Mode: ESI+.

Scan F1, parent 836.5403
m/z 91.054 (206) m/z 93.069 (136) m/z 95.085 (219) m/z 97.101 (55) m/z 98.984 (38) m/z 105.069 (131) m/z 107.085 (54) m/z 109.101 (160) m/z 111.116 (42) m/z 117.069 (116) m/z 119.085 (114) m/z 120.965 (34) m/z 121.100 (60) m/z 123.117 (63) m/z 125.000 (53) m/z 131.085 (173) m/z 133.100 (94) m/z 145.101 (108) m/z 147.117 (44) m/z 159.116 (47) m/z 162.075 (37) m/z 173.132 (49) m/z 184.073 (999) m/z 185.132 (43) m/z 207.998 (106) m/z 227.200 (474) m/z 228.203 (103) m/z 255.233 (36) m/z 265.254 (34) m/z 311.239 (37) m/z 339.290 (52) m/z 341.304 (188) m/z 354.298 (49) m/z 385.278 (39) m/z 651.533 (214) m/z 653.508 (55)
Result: C46H79NO10P+; most likely C46H78NO10P as [M+H]+. No structure assigned. Class: Glycerophospholipids. tR 2931 s.
Peaks: m/z 354.298 C21H40NO3+ | m/z 341.304 C21H41O3+ | m/z 339.290 C21H39O3+ | m/z 227.200 C14H27O2+ | m/z 185.132 C14H17+ | m/z 184.073 C5H15NO4P+ | m/z 173.132 C13H17+ | m/z 159.116 C12H15+ | m/z 147.117 C11H15+ | m/z 145.101 C11H13+ | m/z 133.100 C10H13+ | m/z 131.085 C10H11+ | m/z 125.000 C2H6O4P+ | m/z 123.117 C9H15+ | m/z 121.100 C9H13+ | m/z 119.085 C9H11+ | m/z 117.069 C9H9+ | m/z 111.116 C8H15+ | m/z 109.101 C8H13+ | m/z 107.085 C8H11+ | m/z 105.069 C8H9+ | m/z 97.101 C7H13+ | m/z 95.085 C7H11+ | m/z 93.069 C7H9+ | m/z 91.054 C7H7+

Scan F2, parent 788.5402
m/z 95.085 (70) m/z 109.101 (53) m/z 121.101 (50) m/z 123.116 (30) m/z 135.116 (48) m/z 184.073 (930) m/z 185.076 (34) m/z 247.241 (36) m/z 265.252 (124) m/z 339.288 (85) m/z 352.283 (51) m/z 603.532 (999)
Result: [M+H]+ of PS 36:2, C42H78NO10P (rule-based lipid annotation). tR 2940 s.
Peaks: m/z 603.532 C39H71O4+ | m/z 352.283 C21H38NO3+ | m/z 339.288 C21H39O3+ | m/z 265.252 C18H33O+ | m/z 135.116 C10H15+ | m/z 121.101 C9H13+ | m/z 109.101 C8H13+ | m/z 95.085 C7H11+

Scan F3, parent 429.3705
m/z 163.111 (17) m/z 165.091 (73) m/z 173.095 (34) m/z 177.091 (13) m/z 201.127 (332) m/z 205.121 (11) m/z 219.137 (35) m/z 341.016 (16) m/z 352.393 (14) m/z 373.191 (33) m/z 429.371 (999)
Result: Tentative composition C29H49O2+. tR 2956 s.
Peaks: m/z 429.371 C29H49O2+ precursor | m/z 219.137 C14H19O2+ | m/z 201.127 C14H17O+ | m/z 173.095 C12H13O+ | m/z 165.091 C10H13O2+ | m/z 163.111 C11H15O+

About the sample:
Organism or sample type: Homo sapiens
Instrument: LTQ Orbitrap Velos
Treatment: mock infection
Material: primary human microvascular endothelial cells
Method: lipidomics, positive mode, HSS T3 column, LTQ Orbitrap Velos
Time: 48 h
Extract: MPLEx chloroform phase (lipids)
Title: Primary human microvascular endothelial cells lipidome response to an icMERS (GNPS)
